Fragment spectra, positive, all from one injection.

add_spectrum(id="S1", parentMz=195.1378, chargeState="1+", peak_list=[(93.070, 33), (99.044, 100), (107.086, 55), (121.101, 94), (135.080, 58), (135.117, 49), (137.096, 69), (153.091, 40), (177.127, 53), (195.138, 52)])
Composition C12H19O2+; not identified further. Retention 421 s.
Peak formulas, by exact mass: 93.070 C7H9+; 99.044 C5H7O2+ (C7H12 lost); 107.086 C8H11+ (C4H8O2 lost); 135.080 C9H11O+ (C3H8O lost); 153.091 C9H13O2+ (C3H6 lost); 177.127 C12H17O+ (H2O lost); 195.138 precursor

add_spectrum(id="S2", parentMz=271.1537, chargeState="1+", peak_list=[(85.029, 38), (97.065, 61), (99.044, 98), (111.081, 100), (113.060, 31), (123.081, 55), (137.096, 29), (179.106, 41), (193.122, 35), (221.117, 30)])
Likely formula C14H22O5 ([M+H]+, ion C14H23O5+). Retention 420 s.
Peak formulas, by exact mass: 85.029 C4H5O2+; 97.065 C6H9O+; 99.044 C5H7O2+; 111.081 C7H11O+; 113.060 C6H9O2+; 179.106 C11H15O2+ (C3H8O3 lost); 193.122 C12H17O2+ (C2H6O3 lost); 221.117 C13H17O3+ (CH6O2 lost)

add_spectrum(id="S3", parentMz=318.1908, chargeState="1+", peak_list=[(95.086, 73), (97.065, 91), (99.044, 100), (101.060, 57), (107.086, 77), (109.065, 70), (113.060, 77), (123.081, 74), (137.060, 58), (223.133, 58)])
Best ion formula, uncertain: C15H28NO6+. Retention 418 s.
Peak formulas, by exact mass: 95.086 C7H11+; 97.065 C6H9O+; 99.044 C5H7O2+; 101.060 C5H9O2+; 107.086 C8H11+; 109.065 C7H9O+; 113.060 C6H9O2+; 137.060 C8H9O2+; 223.133 C13H19O3+ (C2H9NO3 lost)

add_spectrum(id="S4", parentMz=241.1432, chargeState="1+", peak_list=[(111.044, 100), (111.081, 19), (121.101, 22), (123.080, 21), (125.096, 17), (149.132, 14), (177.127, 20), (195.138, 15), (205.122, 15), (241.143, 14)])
Composition C13H21O4+; not identified further. Retention 418 s.
Peak formulas, by exact mass: 111.044 C6H7O2+; 111.081 C7H11O+; 149.132 C11H17+ (C2H4O4 lost); 177.127 C12H17O+ (CH2O2 + H2O lost); 195.138 C12H19O2+ (CH2O2 lost); 205.122 C13H17O2+ (2 H2O lost); 241.143 precursor

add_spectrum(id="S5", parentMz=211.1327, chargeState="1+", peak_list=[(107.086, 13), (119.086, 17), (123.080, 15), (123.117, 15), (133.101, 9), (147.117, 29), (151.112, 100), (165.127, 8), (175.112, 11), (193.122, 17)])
Composition C12H19O3+; not identified further. Retention 416 s.
Peak formulas, by exact mass: 107.086 C8H11+; 119.086 C9H11+ (C3H8O3 lost); 147.117 C11H15+ (CH2O2 + H2O lost); 151.112 C10H15O+ (C2H4O2 lost); 165.127 C11H17O+ (CH2O2 lost); 175.112 C12H15O+ (2 H2O lost); 193.122 C12H17O2+ (H2O lost)

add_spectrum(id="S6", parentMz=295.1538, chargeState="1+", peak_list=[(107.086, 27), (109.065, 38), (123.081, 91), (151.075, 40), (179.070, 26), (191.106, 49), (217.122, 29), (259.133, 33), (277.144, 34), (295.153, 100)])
Best ion formula, uncertain: C16H23O5+. Retention 416 s.
Peak formulas, by exact mass: 107.086 C8H11+; 109.065 C7H9O+; 151.075 C9H11O2+; 179.070 C10H11O3+; 191.106 C12H15O2+; 217.122 C14H17O2+ (C2H6O3 lost); 259.133 C16H19O3+ (2 H2O lost); 277.144 C16H21O4+ (H2O lost); 295.153 precursor

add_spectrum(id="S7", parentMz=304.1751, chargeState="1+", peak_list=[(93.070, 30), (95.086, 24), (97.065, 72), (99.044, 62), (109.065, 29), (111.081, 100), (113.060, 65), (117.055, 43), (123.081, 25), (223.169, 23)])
Likely formula C14H22O6 ([M+NH4]+, ion C14H26NO6+). Retention 421 s.
Peak formulas, by exact mass: 93.070 C7H9+; 95.086 C7H11+; 97.065 C6H9O+; 99.044 C5H7O2+; 109.065 C7H9O+; 111.081 C7H11O+; 113.060 C6H9O2+; 117.055 C5H9O3+

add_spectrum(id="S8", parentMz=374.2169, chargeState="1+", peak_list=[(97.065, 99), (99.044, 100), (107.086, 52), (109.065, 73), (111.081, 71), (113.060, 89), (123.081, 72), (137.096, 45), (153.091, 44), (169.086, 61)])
Composition C18H32NO7+; not identified further. Retention 421 s.
Peak formulas, by exact mass: 97.065 C6H9O+; 99.044 C5H7O2+; 107.086 C8H11+; 109.065 C7H9O+; 111.081 C7H11O+; 113.060 C6H9O2+; 153.091 C9H13O2+; 169.086 C9H13O3+

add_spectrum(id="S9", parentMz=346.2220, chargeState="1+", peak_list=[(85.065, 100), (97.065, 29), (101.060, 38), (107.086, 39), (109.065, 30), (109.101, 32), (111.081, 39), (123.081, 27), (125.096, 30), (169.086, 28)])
Composition C17H32NO6+; not identified further. Retention 420 s.
Peak formulas, by exact mass: 85.065 C5H9O+; 97.065 C6H9O+; 101.060 C5H9O2+; 107.086 C8H11+; 109.065 C7H9O+; 109.101 C8H13+; 111.081 C7H11O+; 169.086 C9H13O3+

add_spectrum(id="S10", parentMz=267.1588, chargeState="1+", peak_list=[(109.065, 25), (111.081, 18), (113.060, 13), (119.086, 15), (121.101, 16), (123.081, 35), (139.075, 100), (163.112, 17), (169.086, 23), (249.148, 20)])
Composition C15H23O4+; not identified further. Retention 417 s.
Peak formulas, by exact mass: 109.065 C7H9O+; 111.081 C7H11O+; 113.060 C6H9O2+; 119.086 C9H11+; 139.075 C8H11O2+; 163.112 C11H15O+; 169.086 C9H13O3+ (C6H10O lost); 249.148 C15H21O3+ (H2O lost)

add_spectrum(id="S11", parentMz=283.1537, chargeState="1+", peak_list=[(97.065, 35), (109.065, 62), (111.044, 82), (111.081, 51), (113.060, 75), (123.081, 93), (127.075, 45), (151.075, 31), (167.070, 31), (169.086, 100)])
Composition C15H23O5+; not identified further. Retention 420 s.
Peak formulas, by exact mass: 97.065 C6H9O+; 109.065 C7H9O+; 111.044 C6H7O2+; 111.081 C7H11O+; 113.060 C6H9O2+; 127.075 C7H11O2+; 151.075 C9H11O2+; 167.070 C9H11O3+; 169.086 C9H13O3+

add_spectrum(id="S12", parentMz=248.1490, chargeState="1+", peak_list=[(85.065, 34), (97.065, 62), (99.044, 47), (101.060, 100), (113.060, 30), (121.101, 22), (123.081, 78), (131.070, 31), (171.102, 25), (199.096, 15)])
Likely formula C11H18O5 ([M+NH4]+, ion C11H22NO5+). Retention 416 s.
Peak formulas, by exact mass: 85.065 C5H9O+; 97.065 C6H9O+; 99.044 C5H7O2+; 101.060 C5H9O2+; 113.060 C6H9O2+; 131.070 C6H11O3+; 171.102 C9H15O3+ (C2H7NO2 lost); 199.096 C10H15O4+ (CH7NO lost)

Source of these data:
Source given for the study: environmental samples
Mass spectrometer: Q Exactive
Extract: solid-phase extraction, PPL cartridge
Material: seawater dissolved organic matter
Setting: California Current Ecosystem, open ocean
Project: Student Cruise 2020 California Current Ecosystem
